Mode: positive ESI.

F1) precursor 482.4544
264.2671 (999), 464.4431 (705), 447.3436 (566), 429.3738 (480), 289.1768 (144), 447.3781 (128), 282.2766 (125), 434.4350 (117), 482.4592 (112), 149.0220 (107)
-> Level 3: Cer 18:1;O2/12:0 | C30H59NO3 | [M+H]+. tR 333 s.
Annotated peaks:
264.2671 C18H34N+
434.4350 C29H56NO+
482.4592 C30H60NO3+ (precursor)

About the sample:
Source: Mus musculus
Time: 10 months
Material: plasma
Treatment: maternal Mediterranean diet plus BPA
Project: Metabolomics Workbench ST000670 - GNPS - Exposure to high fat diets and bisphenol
